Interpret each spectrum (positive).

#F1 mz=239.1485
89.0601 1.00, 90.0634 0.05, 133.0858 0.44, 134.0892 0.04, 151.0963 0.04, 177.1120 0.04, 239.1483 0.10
Composition C10H23O6+; not identified further. Likely class: Organooxygen compounds. Possibly formed in the source. (p = 1.00). Elutes at 1.1 min.
Peak assignments: 89.0601: C4H9O2+ (C6H14O4 lost); 177.1120: C8H17O4+ (C2H6O2 lost); 239.1483: C10H23O6+ precursor

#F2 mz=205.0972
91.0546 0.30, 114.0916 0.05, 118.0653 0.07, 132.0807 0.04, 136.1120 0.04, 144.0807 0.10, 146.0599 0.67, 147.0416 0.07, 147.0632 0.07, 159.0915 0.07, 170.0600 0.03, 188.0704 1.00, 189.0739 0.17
Formula C11H12N2O2, ion [M+H]+. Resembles Tryptophan (NC(Cc1c[nH]c2ccccc12)C(=O)O) but not peak for peak; possibly an isomer. The spectrum does not separate it from O=C(O)CNCc1c[nH]c2ccccc12. Belongs to Organoheterocyclic compounds / Indoles and derivatives. Elutes at 1.1 min.
Peak assignments: 118.0653: C8H8N+ (C3H5NO2 lost); 132.0807: C9H10N+ (C2H3NO2 lost); 144.0807: C10H10N+ (CH3NO2 lost); 146.0599: C9H8NO+ (C2H5NO lost); 159.0915: C10H11N2+ (CH2O2 lost); 170.0600: C11H8NO+ (H2O + NH3 lost); 188.0704: C11H10NO2+ (NH3 lost)

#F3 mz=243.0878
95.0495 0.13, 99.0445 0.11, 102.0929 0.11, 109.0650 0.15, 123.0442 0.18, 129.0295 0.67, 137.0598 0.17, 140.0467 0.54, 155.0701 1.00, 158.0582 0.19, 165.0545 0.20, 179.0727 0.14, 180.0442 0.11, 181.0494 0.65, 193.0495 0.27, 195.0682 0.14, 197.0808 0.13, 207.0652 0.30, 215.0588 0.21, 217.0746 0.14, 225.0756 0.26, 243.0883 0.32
C11H15O6+; most likely C11H14O6 as [M+H]+. No structure assigned. Likely class: Organooxygen compounds. (p = 0.94). Elutes at 1.2 min.
Peak assignments: 95.0495: C6H7O+ (C5H8O5 lost); 99.0445: C5H7O2+ (C6H8O4 lost); 109.0650: C7H9O+ (C4H6O5 lost); 123.0442: C7H7O2+ (C4H8O4 lost); 137.0598: C8H9O2+ (C3H6O4 lost); 140.0467: C7H8O3+•; 155.0701: C8H11O3+ (C3H4O3 lost); 165.0545: C9H9O3+ (C2H6O3 lost); 181.0494: C9H9O4+ (C2H6O2 lost); 193.0495: C10H9O4+ (CH6O2 lost); 197.0808: C10H13O4+ (CH2O2 lost); 207.0652: C11H11O4+ (2 H2O lost); 225.0756: C11H13O5+ (H2O lost); 243.0883: C11H15O6+ precursor
Structure candidates for C11H14O6 [M+H]+, most likely first: 2,3-dihydroxy-1-(4-hydroxy-3,5-dimethoxyphenyl)propan-1-one, COc1cc(C(=O)C(O)CO)cc(OC)c1O, p=48%; methyl 2-hydroxy-2-(4-hydroxy-3,5-dimethoxyphenyl)acetate, COC(=O)C(O)c1cc(OC)c(O)c(OC)c1, p=4%; none of these, p=48%

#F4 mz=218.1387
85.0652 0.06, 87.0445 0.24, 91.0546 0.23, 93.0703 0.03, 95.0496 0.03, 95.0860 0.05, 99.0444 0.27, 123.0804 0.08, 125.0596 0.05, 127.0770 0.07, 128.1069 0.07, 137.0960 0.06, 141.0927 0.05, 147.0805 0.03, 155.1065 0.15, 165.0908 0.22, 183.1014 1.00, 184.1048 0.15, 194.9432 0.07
Composition C10H20NO4+; not identified further. (p = 1.00). Elutes at 1.4 min.
Peak assignments: 85.0652: C5H9O+ (C5H11NO3 lost); 87.0445: C4H7O2+ (C6H13NO2 lost); 91.0546: C7H7+ (C3H13NO4 lost); 95.0860: C7H11+ (C3H9NO4 lost); 99.0444: C5H7O2+ (C5H13NO2 lost); 123.0804: C8H11O+ (C2H9NO3 lost); 125.0596: C7H9O2+ (C3H11NO2 lost); 137.0960: C9H13O+ (CH7NO3 lost); 155.1065: C9H15O2+ (CH5NO2 lost); 165.0908: C10H13O2+ (2 H2O + NH3 lost); 183.1014: C10H15O3+ (H2O + NH3 lost)

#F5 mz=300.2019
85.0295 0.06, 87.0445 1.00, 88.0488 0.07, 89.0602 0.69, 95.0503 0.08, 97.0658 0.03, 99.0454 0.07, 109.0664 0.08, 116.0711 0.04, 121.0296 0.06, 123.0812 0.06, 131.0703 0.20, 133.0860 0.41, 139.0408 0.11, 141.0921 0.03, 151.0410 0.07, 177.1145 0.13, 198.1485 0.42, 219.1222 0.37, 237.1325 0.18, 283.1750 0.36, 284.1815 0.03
Composition C12H30NO7+; not identified further. Likely class: Organooxygen compounds. (p = 1.00). Elutes at 1.3 min.
Peak assignments: 87.0445: C4H7O2+; 89.0602: C4H9O2+; 123.0812: C8H11O+ (C4H19NO6 lost); 131.0703: C6H11O3+ (C6H19NO4 lost); 198.1485: C11H20NO2+ (CH10O5 lost); 219.1222: C10H19O5+ (C2H11NO2 lost); 237.1325: C10H21O6+ (C2H9NO lost); 283.1750: C12H27O7+ (NH3 lost)

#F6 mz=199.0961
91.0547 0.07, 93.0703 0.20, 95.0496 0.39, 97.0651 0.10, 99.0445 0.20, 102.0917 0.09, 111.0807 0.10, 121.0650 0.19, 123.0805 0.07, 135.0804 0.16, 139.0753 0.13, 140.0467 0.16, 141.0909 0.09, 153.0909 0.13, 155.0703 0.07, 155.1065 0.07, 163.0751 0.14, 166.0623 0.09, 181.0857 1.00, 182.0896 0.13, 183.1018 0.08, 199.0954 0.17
C10H15O4+; most likely C10H14O4 as [M+H]+. No structure assigned. (p = 0.88). Elutes at 1.4 min.
Peak assignments: 91.0547: C7H7+ (C3H8O4 lost); 93.0703: C7H9+ (C3H6O4 lost); 95.0496: C6H7O+ (C4H8O3 lost); 97.0651: C6H9O+ (C4H6O3 lost); 99.0445: C5H7O2+ (C5H8O2 lost); 111.0807: C7H11O+ (C3H4O3 lost); 121.0650: C8H9O+ (C2H6O3 lost); 123.0805: C8H11O+ (C2H4O3 lost); 135.0804: C9H11O+ (CH2O2 + H2O lost); 139.0753: C8H11O2+ (C2H4O2 lost); 140.0467: C7H8O3+•; 141.0909: C8H13O2+ (C2H2O2 lost); 153.0909: C9H13O2+ (CH2O2 lost); 155.0703: C8H11O3+ (C2H4O lost); 155.1065: C9H15O2+ (CO2 lost); 163.0751: C10H11O2+ (2 H2O lost); 181.0857: C10H13O3+ (H2O lost); 199.0954: C10H15O4+ precursor

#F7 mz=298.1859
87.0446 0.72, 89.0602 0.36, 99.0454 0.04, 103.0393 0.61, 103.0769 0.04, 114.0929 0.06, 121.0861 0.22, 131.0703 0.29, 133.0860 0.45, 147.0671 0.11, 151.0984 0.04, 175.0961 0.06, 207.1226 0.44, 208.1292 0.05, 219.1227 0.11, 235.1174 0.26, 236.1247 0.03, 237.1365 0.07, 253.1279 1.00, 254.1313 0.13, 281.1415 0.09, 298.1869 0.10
C12H28NO7+; most likely C12H24O7 as [M+NH4]+. No structure assigned. Likely class: Carboxylic acids and derivatives. (p = 0.96). Elutes at 1.2 min.
Peak assignments: 87.0446: C4H7O2+; 89.0602: C4H9O2+; 103.0393: C4H7O3+ (C8H21NO4 lost); 121.0861: C5H13O3+ (C7H15NO4 lost); 131.0703: C6H11O3+ (C6H17NO4 lost); 207.1226: C9H19O5+ (C3H9NO2 lost); 219.1227: C10H19O5+ (C2H9NO2 lost); 235.1174: C10H19O6+ (C2H9NO lost); 253.1279: C10H21O7+ (C2H7N lost); 298.1869: C12H28NO7+ precursor
Structure candidates for C12H24O7 [M+NH4]+, most likely first: CCOC(=O)COCCOCCOCCOCCO, p=48%; none of these, p=52%

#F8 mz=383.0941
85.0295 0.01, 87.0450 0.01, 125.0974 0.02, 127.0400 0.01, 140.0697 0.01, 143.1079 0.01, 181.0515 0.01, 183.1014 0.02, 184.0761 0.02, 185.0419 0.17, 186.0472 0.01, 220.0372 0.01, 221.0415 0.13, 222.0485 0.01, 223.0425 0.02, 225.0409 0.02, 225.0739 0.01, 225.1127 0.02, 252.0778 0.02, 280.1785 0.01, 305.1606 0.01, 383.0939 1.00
C15H20NaO10+; most likely C15H20O10 as [M+Na]+. No structure assigned. (p = 0.98). Elutes at 1.0 min.
Peak assignments: 87.0450: C4H7O2+; 127.0400: C6H7O3+; 183.1014: C10H15O3+ (C5H5NaO7 lost); 185.0419: C6H10NaO5+ (C9H10O5 lost); 221.0415: C9H10NaO5+ (C6H10O5 lost); 223.0425: C5H12NaO8+ (C10H8O2 lost); 225.1127: C12H17O4+ (C3H3NaO6 lost); 383.0939: C15H20NaO10+ precursor
Structure candidates for C15H20O10 [M+Na]+, most likely first: Glucosyringic acid, COc1cc(C(=O)O)cc(OC)c1OC1OC(CO)C(O)C(O)C1O, p=6%; Benzoic acid + 1O, 2MeO, O-Hex, COc1cc(C(=O)OC2OC(CO)C(O)C(O)C2O)cc(OC)c1O, p=6%; none of these, p=88%

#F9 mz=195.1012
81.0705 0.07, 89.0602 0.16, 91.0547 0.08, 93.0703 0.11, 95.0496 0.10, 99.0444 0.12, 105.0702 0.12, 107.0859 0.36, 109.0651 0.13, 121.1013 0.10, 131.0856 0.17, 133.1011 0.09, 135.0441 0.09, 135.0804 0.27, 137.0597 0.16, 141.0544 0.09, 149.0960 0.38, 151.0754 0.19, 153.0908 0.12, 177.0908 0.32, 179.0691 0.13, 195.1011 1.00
Composition C11H15O3+; not identified further. (p = 1.00). Elutes at 1.4 min.
Peak assignments: 81.0705: C6H9+ (C5H6O3 lost); 91.0547: C7H7+ (C4H8O3 lost); 93.0703: C7H9+ (C4H6O3 lost); 95.0496: C6H7O+ (C5H8O2 lost); 99.0444: C5H7O2+ (C6H8O lost); 105.0702: C8H9+ (C3H6O3 lost); 107.0859: C8H11+ (C3H4O3 lost); 109.0651: C7H9O+ (C4H6O2 lost); 121.1013: C9H13+ (C2H2O3 lost); 131.0856: C10H11+ (CH2O2 + H2O lost); 135.0441: C8H7O2+ (C3H8O lost); 135.0804: C9H11O+ (C2H4O2 lost); 137.0597: C8H9O2+ (C3H6O lost); 141.0544: C7H9O3+ (C4H6 lost); 149.0960: C10H13O+ (CH2O2 lost); 151.0754: C9H11O2+ (C2H4O lost); 153.0908: C9H13O2+ (C2H2O lost); 177.0908: C11H13O2+ (H2O lost); 195.1011: C11H15O3+ precursor

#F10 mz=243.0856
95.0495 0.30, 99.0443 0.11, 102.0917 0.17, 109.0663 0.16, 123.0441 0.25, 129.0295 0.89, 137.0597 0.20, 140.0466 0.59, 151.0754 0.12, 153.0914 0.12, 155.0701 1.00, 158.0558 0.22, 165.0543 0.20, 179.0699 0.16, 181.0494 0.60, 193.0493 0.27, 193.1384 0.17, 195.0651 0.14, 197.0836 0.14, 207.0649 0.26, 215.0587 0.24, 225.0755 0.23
C11H15O6+; most likely C11H14O6 as [M+H]+. No structure assigned. Likely class: Organooxygen compounds. (p = 0.94). Elutes at 1.3 min.
Peak assignments: 95.0495: C6H7O+ (C5H8O5 lost); 99.0443: C5H7O2+ (C6H8O4 lost); 123.0441: C7H7O2+ (C4H8O4 lost); 137.0597: C8H9O2+ (C3H6O4 lost); 140.0466: C7H8O3+•; 151.0754: C9H11O2+ (C2H4O4 lost); 153.0914: C9H13O2+ (C2H2O4 lost); 155.0701: C8H11O3+ (C3H4O3 lost); 165.0543: C9H9O3+ (C2H6O3 lost); 179.0699: C10H11O3+ (CH2O2 + H2O lost); 181.0494: C9H9O4+ (C2H6O2 lost); 193.0493: C10H9O4+ (CH6O2 lost); 195.0651: C10H11O4+ (CH4O2 lost); 207.0649: C11H11O4+ (2 H2O lost); 225.0755: C11H13O5+ (H2O lost)
Structure candidates for C11H14O6 [M+H]+, most likely first: 2,3-dihydroxy-1-(4-hydroxy-3,5-dimethoxyphenyl)propan-1-one, COc1cc(C(=O)C(O)CO)cc(OC)c1O, p=48%; methyl 2-hydroxy-2-(4-hydroxy-3,5-dimethoxyphenyl)acetate, COC(=O)C(O)c1cc(OC)c(O)c(OC)c1, p=4%; none of these, p=48%

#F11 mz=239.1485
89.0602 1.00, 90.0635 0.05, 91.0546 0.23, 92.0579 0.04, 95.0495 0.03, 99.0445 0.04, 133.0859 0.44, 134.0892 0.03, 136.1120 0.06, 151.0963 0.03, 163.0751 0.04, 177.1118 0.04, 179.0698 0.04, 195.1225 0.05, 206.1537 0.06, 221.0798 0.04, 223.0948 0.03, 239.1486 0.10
Composition C10H23O6+; not identified further. Possibly formed in the source. (p = 0.98). Elutes at 1.2 min.
Peak assignments: 89.0602: C4H9O2+ (C6H14O4 lost); 91.0546: C7H7+ (C3H16O6 lost); 195.1225: C8H19O5+ (C2H4O lost); 239.1486: C10H23O6+ precursor

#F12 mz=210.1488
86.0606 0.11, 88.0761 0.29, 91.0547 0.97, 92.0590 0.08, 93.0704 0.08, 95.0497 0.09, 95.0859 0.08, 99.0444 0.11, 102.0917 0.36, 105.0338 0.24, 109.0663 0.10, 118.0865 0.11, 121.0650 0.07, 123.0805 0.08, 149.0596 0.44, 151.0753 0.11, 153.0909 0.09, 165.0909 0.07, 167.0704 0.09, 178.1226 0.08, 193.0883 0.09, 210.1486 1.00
Composition C12H20NO2+; not identified further. (p = 1.00). Elutes at 1.2 min.
Peak assignments: 91.0547: C7H7+ (C5H13NO2 lost); 93.0704: C7H9+ (C5H11NO2 lost); 95.0497: C6H7O+ (C6H13NO lost); 95.0859: C7H11+ (C5H9NO2 lost); 99.0444: C5H7O2+ (C7H13N lost); 105.0338: C7H5O+ (C5H15NO lost); 121.0650: C8H9O+ (C4H11NO lost); 123.0805: C8H11O+ (C4H9NO lost); 151.0753: C9H11O2+ (C3H9N lost); 153.0909: C9H13O2+ (C3H7N lost); 165.0909: C10H13O2+ (C2H7N lost); 178.1226: C11H16NO+ (CH4O lost); 210.1486: C12H20NO2+ precursor

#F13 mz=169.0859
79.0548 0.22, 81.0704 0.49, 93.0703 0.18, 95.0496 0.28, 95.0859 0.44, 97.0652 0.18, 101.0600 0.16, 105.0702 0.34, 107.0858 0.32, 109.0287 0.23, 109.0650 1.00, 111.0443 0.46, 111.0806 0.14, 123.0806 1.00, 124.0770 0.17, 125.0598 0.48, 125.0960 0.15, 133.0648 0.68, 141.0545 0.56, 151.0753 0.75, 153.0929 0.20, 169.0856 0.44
Composition C9H13O3+; not identified further. (p = 1.00). Elutes at 1.2 min.
Peak assignments: 79.0548: C6H7+ (C3H6O3 lost); 81.0704: C6H9+ (C3H4O3 lost); 93.0703: C7H9+ (C2H4O3 lost); 95.0496: C6H7O+ (C3H6O2 lost); 95.0859: C7H11+ (C2H2O3 lost); 97.0652: C6H9O+ (C3H4O2 lost); 101.0600: C5H9O2+ (C4H4O lost); 105.0702: C8H9+ (CH2O2 + H2O lost); 107.0858: C8H11+ (CH2O3 lost); 109.0287: C6H5O2+ (C3H8O lost); 109.0650: C7H9O+ (C2H4O2 lost); 111.0443: C6H7O2+ (C3H6O lost); 111.0806: C7H11O+ (C2H2O2 lost); 123.0806: C8H11O+ (CH2O2 lost); 125.0598: C7H9O2+ (C2H4O lost); 125.0960: C8H13O+ (CO2 lost); 133.0648: C9H9O+ (2 H2O lost); 141.0545: C7H9O3+ (C2H4 lost); 151.0753: C9H11O2+ (H2O lost); 169.0856: C9H13O3+ precursor

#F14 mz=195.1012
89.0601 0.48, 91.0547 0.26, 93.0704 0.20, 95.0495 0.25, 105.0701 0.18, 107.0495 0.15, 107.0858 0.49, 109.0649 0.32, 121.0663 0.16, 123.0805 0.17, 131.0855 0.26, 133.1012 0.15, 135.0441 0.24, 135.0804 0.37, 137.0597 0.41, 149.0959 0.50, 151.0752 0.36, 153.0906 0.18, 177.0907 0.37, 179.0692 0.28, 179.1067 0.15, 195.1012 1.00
Composition C11H15O3+; not identified further. (p = 1.00). Elutes at 1.2 min.
Peak assignments: 91.0547: C7H7+ (C4H8O3 lost); 93.0704: C7H9+ (C4H6O3 lost); 95.0495: C6H7O+ (C5H8O2 lost); 105.0701: C8H9+ (C3H6O3 lost); 107.0495: C7H7O+ (C4H8O2 lost); 107.0858: C8H11+ (C3H4O3 lost); 109.0649: C7H9O+ (C4H6O2 lost); 123.0805: C8H11O+ (C3H4O2 lost); 131.0855: C10H11+ (CH2O2 + H2O lost); 135.0441: C8H7O2+ (C3H8O lost); 135.0804: C9H11O+ (C2H4O2 lost); 137.0597: C8H9O2+ (C3H6O lost); 149.0959: C10H13O+ (CH2O2 lost); 151.0752: C9H11O2+ (C2H4O lost); 153.0906: C9H13O2+ (C2H2O lost); 177.0907: C11H13O2+ (H2O lost); 195.1012: C11H15O3+ precursor

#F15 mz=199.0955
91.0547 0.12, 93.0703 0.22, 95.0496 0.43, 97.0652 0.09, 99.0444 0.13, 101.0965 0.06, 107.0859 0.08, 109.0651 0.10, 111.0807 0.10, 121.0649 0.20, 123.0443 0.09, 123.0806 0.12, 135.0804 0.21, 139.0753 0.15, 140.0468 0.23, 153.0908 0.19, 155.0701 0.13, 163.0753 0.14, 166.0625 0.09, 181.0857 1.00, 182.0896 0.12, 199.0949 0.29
C10H15O4+; most likely C10H14O4 as [M+H]+. No structure assigned. (p = 0.88). Elutes at 1.2 min.
Peak assignments: 91.0547: C7H7+ (C3H8O4 lost); 93.0703: C7H9+ (C3H6O4 lost); 95.0496: C6H7O+ (C4H8O3 lost); 97.0652: C6H9O+ (C4H6O3 lost); 99.0444: C5H7O2+ (C5H8O2 lost); 101.0965: C6H13O+ (C4H2O3 lost); 107.0859: C8H11+ (C2H4O4 lost); 109.0651: C7H9O+ (C3H6O3 lost); 111.0807: C7H11O+ (C3H4O3 lost); 121.0649: C8H9O+ (C2H6O3 lost); 123.0443: C7H7O2+ (C3H8O2 lost); 123.0806: C8H11O+ (C2H4O3 lost); 135.0804: C9H11O+ (CH2O2 + H2O lost); 139.0753: C8H11O2+ (C2H4O2 lost); 140.0468: C7H8O3+•; 153.0908: C9H13O2+ (CH2O2 lost); 155.0701: C8H11O3+ (C2H4O lost); 163.0753: C10H11O2+ (2 H2O lost); 181.0857: C10H13O3+ (H2O lost); 199.0949: C10H15O4+ precursor

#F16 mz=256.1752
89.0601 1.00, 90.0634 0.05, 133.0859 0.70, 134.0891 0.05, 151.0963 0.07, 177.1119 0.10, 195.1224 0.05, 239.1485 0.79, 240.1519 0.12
Best structure, with high confidence: pentaethylene glycol, OCCOCCOCCOCCOCCO (C10H22O6, [M+NH4]+). Likely class: Organooxygen compounds. (p = 0.91). Elutes at 1.0 min.
Peak assignments: 89.0601: C4H9O2+ (*CCOCCO); 151.0963: C6H15O4+ (*OCCOCCOCCO); 177.1119: C8H17O4+ (*CCOCCOCCOCCO); 195.1224: C8H19O5+ (*OCCOCCOCCOCCO); 239.1485: C10H23O6+ (NH3 lost)
Structure candidates for C10H22O6 [M+NH4]+, most likely first: pentaethylene glycol, OCCOCCOCCOCCOCCO, p=91%; none of these, p=9%

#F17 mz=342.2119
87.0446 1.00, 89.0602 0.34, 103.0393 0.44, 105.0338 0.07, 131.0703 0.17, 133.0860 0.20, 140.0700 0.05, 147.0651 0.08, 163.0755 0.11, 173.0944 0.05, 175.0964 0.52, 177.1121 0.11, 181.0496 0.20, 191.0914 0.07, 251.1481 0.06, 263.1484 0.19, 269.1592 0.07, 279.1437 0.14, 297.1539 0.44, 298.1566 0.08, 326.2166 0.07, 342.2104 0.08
C14H32NO8+; most likely C14H28O8 as [M+NH4]+. No structure assigned. (p = 0.92). Elutes at 1.3 min.
Peak assignments: 87.0446: C4H7O2+; 89.0602: C4H9O2+; 103.0393: C4H7O3+; 105.0338: C7H5O+; 131.0703: C6H11O3+; 147.0651: C6H11O4+ (C8H21NO4 lost); 163.0755: C10H11O2+ (C4H21NO6 lost); 175.0964: C8H15O4+ (C6H17NO4 lost); 177.1121: C8H17O4+ (C6H15NO4 lost); 181.0496: C9H9O4+ (C5H23NO4 lost); 251.1481: C11H23O6+ (C3H9NO2 lost); 263.1484: C12H23O6+ (C2H9NO2 lost); 269.1592: C11H25O7+ (C3H7NO lost); 279.1437: C12H23O7+ (C2H9NO lost); 297.1539: C12H25O8+ (C2H7N lost); 342.2104: C14H32NO8+ precursor

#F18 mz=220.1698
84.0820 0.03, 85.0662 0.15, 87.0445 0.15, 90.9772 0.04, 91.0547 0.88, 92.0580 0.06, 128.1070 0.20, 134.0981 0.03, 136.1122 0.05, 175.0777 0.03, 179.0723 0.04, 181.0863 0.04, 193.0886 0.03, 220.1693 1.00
C14H22NO+; most likely C14H21NO as [M+H]+. No structure assigned. (p = 0.94). Elutes at 1.3 min.
Peak assignments: 91.0547: C7H7+ (C7H15NO lost); 128.1070: C7H14NO+ (C7H8 lost); 136.1122: C9H14N+ (C5H8O lost); 220.1693: C14H22NO+ precursor
Structure candidates for C14H21NO [M+H]+, most likely first: Zylofuramine, CCNC(Cc1ccccc1)C1CCCO1, p=17%; none of these, p=83%

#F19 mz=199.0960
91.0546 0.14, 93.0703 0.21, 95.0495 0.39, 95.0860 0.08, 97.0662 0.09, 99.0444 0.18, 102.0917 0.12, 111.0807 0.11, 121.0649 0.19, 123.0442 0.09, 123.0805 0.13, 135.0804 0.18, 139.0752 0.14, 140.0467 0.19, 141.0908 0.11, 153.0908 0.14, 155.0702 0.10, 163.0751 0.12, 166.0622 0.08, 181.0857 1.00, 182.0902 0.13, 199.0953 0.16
C10H15O4+; most likely C10H14O4 as [M+H]+. No structure assigned. (p = 0.88). Elutes at 1.3 min.
Peak assignments: 91.0546: C7H7+ (C3H8O4 lost); 93.0703: C7H9+ (C3H6O4 lost); 95.0495: C6H7O+ (C4H8O3 lost); 95.0860: C7H11+ (C3H4O4 lost); 99.0444: C5H7O2+ (C5H8O2 lost); 111.0807: C7H11O+ (C3H4O3 lost); 121.0649: C8H9O+ (C2H6O3 lost); 123.0442: C7H7O2+ (C3H8O2 lost); 123.0805: C8H11O+ (C2H4O3 lost); 135.0804: C9H11O+ (CH2O2 + H2O lost); 139.0752: C8H11O2+ (C2H4O2 lost); 140.0467: C7H8O3+•; 141.0908: C8H13O2+ (C2H2O2 lost); 153.0908: C9H13O2+ (CH2O2 lost); 155.0702: C8H11O3+ (C2H4O lost); 163.0751: C10H11O2+ (2 H2O lost); 181.0857: C10H13O3+ (H2O lost); 199.0953: C10H15O4+ precursor

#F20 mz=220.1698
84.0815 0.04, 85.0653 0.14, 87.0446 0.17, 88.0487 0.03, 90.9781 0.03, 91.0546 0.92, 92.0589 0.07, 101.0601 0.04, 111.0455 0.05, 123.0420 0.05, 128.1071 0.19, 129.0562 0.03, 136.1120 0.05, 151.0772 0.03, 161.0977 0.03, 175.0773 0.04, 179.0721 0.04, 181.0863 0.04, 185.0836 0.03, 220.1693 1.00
C14H22NO+; most likely C14H21NO as [M+H]+. No structure assigned. (p = 0.93). Elutes at 1.2 min.
Peak assignments: 84.0815: C5H10N+ (C9H12O lost); 85.0653: C5H9O+ (C9H13N lost); 91.0546: C7H7+ (C7H15NO lost); 128.1071: C7H14NO+ (C7H8 lost); 136.1120: C9H14N+ (C5H8O lost); 220.1693: C14H22NO+ precursor
Structure candidates for C14H21NO [M+H]+, most likely first: Zylofuramine, CCNC(Cc1ccccc1)C1CCCO1, p=17%; none of these, p=83%

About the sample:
Listed for the study as a whole: Homo sapiens, environmental samples
Instrument: Orbitrap (Q-Exactive)
Preparation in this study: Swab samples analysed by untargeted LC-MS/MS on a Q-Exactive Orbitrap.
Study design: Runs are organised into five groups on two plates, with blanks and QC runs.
Material: swab
Accession: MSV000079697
